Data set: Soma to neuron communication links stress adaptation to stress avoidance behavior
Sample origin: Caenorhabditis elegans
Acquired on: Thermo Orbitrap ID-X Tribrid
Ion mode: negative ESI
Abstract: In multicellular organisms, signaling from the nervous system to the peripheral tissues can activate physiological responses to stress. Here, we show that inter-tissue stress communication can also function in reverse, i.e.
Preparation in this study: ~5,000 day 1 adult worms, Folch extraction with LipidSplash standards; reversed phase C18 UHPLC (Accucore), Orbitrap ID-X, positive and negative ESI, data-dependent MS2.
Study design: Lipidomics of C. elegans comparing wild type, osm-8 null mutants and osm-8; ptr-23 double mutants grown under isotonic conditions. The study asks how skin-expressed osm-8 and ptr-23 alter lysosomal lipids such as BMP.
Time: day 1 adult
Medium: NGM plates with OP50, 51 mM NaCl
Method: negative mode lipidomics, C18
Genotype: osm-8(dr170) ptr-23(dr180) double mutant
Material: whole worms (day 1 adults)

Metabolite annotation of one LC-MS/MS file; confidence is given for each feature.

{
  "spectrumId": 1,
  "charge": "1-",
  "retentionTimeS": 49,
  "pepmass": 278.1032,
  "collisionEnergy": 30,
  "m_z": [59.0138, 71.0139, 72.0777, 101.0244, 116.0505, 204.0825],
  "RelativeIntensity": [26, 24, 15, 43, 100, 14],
  "label": ["C2H3O2-", "C3H3O2-", "", "C4H5O3- (C10H11NO2 lost)", "C8H6N- (C6H10O5 lost)", ""]
}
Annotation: Tentative composition C14H16NO5-.

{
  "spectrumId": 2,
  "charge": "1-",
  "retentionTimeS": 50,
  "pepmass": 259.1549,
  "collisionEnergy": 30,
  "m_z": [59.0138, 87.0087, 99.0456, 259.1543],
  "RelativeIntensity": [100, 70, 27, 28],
  "label": ["C2H3O2-", "C3H3O3- (C10H20O2 lost)", "C5H7O2- (C8H16O3 lost)", "C13H23O5- (precursor)"]
}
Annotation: The ion is C13H23O5-.

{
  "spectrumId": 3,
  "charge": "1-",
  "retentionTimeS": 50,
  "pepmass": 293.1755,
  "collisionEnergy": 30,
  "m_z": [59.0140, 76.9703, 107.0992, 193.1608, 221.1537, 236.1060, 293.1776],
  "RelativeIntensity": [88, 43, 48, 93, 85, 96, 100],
  "label": ["C2H3O2-", "", "", "C13H21O- (C4H4O3 lost)", "C14H21O2- (C3H4O2 lost)", "C13H16O4-•", "C17H25O4- (precursor)"]
}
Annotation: The ion is C17H25O4-.

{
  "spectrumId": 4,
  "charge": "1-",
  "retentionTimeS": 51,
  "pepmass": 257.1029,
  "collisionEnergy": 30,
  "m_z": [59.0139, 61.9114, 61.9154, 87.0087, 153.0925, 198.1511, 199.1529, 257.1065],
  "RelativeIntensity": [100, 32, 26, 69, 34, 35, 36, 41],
  "label": ["C2H3O2- (C10H14O4 lost)", "", "", "C3H3O3- (C9H14O3 lost)", "C9H13O2- (C3H4O4 lost)", "", "", ""]
}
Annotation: The ion is C12H17O6-.

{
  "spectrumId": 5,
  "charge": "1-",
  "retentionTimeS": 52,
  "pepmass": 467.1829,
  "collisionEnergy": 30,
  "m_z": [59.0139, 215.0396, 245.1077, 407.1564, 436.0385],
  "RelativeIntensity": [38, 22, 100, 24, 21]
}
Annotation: Unassigned.

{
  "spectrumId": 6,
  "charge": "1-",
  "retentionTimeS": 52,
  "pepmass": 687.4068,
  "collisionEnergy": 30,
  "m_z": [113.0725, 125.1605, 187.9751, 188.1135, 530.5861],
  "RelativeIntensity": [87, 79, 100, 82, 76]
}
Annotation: No annotation.

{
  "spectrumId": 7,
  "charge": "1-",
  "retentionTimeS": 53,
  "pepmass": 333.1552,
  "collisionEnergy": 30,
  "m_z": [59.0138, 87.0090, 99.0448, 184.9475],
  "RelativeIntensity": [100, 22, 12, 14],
  "label": ["C2H3O2-", "C3H3O3-", "C5H7O2-", ""]
}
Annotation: The ion is C15H25O8-.

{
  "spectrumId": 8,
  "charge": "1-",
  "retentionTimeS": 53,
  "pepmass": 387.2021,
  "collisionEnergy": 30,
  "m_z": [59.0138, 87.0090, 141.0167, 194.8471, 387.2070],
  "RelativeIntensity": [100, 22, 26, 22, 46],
  "label": ["C2H3O2-", "C3H3O3-", "", "", "C19H31O8- (precursor)"]
}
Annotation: The ion is C19H31O8-.

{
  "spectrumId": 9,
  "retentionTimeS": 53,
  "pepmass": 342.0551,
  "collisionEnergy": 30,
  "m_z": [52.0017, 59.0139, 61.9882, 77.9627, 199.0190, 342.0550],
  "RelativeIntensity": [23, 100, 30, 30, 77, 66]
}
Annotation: Unknown.

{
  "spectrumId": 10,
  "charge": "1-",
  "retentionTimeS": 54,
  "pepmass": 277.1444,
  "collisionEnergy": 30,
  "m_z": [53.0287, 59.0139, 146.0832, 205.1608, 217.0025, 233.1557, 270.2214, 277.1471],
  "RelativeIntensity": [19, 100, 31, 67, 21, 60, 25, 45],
  "label": ["", "C2H3O2-", "", "C14H21O- (C2O3 lost)", "", "C15H21O2- (CO2 lost)", "", "C16H21O4- (precursor)"]
}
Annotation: The ion is C16H21O4-.
Structure candidates for C15H20O2 [M+HCOO]-, most likely first: C=C1C(=O)OC2CC3(C)CCCC(=C)C3CC12: 11%; not listed: 89%

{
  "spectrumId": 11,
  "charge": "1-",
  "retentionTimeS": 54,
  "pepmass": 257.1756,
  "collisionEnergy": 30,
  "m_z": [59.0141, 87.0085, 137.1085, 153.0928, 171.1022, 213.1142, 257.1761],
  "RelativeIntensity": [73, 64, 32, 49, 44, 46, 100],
  "label": ["C2H3O2- (C12H22O2 lost)", "C3H3O3- (C11H22O lost)", "", "C9H13O2- (C5H12O2 lost)", "C9H15O3- (C5H10O lost)", "C11H17O4- (C3H8 lost)", "C14H25O4- (precursor)"]
}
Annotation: The ion is C14H25O4-.

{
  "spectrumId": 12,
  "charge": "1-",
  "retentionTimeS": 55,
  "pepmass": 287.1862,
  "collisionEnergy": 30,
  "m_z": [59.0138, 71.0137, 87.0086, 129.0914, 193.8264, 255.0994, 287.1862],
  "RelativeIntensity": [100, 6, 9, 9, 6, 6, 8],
  "label": ["C2H3O2-", "C3H3O2-", "C3H3O3-", "C7H13O2- (C8H14O3 lost)", "", "", "C15H27O5- (precursor)"]
}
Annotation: The ion is C15H27O5-.

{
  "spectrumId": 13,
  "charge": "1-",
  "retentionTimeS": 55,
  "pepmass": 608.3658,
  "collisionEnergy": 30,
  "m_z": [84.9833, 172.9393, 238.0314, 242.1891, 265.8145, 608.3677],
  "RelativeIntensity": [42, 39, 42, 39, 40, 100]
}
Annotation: No confident match or formula.

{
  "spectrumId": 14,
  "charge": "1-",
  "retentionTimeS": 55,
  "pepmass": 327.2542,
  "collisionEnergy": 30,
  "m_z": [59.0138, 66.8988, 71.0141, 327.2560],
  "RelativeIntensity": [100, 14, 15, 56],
  "label": ["C2H3O2-", "", "C3H3O2-", "C19H35O4- (precursor)"]
}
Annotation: The ion is C19H35O4-.

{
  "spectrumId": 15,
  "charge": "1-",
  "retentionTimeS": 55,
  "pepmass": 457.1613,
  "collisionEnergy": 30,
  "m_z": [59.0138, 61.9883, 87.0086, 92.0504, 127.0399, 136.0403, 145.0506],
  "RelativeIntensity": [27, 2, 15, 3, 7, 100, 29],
  "label": ["C2H3O2-", "", "C3H3O3-", "", "C6H7O3-", "C7H6NO2-", "C6H9O4-"]
}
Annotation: Best formula C23H26N2O8 as [M-H]-; not identified further.

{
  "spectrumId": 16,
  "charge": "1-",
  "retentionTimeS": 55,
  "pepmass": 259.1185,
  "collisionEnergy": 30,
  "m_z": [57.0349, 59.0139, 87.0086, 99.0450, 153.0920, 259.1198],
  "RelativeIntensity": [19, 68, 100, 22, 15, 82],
  "label": ["C3H5O-", "C2H3O2-", "C3H3O3- (C9H16O3 lost)", "C5H7O2- (C7H12O4 lost)", "C9H13O2- (C3H6O4 lost)", "C12H19O6- (precursor)"]
}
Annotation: The ion is C12H19O6-.

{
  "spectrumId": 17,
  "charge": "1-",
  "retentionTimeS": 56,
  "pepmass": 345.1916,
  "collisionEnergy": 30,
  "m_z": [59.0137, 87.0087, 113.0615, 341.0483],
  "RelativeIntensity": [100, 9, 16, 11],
  "label": ["C2H3O2-", "C3H3O3-", "C6H9O2-", ""]
}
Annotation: The ion is C17H29O7-.

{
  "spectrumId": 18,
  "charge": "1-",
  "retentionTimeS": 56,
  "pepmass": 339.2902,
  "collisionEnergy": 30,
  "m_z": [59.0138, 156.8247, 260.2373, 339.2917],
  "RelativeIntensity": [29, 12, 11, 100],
  "label": ["C2H3O2-", "", "", "C21H39O3- (precursor)"]
}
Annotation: The ion is C21H39O3-.

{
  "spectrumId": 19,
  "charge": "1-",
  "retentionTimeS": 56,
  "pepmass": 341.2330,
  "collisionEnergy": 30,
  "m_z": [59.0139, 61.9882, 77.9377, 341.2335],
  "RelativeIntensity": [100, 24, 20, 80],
  "label": ["C2H3O2-", "", "", "C19H33O5- (precursor)"]
}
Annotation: The ion is C19H33O5-.

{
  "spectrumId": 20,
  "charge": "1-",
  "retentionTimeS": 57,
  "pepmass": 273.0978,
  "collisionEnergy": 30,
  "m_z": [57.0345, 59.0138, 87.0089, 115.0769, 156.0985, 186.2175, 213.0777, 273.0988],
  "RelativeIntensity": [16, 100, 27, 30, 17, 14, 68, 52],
  "label": ["C3H5O-", "C2H3O2-", "C3H3O3- (C9H14O4 lost)", "C6H11O2- (C6H6O5 lost)", "", "", "C10H13O5- (C2H4O2 lost)", "C12H17O7- (precursor)"]
}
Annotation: The ion is C12H17O7-.

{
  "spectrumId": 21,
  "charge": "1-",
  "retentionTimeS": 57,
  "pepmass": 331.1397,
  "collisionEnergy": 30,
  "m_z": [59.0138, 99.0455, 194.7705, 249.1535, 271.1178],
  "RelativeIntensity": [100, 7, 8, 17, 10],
  "label": ["C2H3O2-", "C5H7O2-", "", "", "C13H19O6- (C2H4O2 lost)"]
}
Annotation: The ion is C15H23O8-.

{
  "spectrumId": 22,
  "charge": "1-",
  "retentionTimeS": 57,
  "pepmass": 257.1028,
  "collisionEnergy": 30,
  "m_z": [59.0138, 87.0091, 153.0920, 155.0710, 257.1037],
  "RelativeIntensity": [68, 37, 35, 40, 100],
  "label": ["C2H3O2- (C10H14O4 lost)", "C3H3O3- (C9H14O3 lost)", "C9H13O2- (C3H4O4 lost)", "C8H11O3- (C4H6O3 lost)", "C12H17O6- (precursor)"]
}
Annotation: The ion is C12H17O6-.

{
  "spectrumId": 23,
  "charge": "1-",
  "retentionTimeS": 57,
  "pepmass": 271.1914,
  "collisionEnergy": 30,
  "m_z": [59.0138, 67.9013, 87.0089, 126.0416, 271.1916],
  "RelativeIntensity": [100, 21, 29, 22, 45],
  "label": ["C2H3O2-", "", "C3H3O3- (C12H24O lost)", "", "C15H27O4- (precursor)"]
}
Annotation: The ion is C15H27O4-.

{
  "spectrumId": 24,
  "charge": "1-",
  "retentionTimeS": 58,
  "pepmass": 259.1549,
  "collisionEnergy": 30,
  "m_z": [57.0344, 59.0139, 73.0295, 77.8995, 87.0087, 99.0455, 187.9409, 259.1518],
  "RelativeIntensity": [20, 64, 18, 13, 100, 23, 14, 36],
  "label": ["C3H5O-", "C2H3O2-", "C3H5O2- (C10H18O3 lost)", "", "C3H3O3- (C10H20O2 lost)", "C5H7O2- (C8H16O3 lost)", "", ""]
}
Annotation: The ion is C13H23O5-.

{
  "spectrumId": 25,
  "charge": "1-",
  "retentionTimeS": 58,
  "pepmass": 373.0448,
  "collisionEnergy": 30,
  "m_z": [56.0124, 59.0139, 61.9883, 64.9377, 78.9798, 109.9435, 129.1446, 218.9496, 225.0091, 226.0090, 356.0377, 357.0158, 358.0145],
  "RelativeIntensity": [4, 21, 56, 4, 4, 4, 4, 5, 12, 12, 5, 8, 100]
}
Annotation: Unassigned.
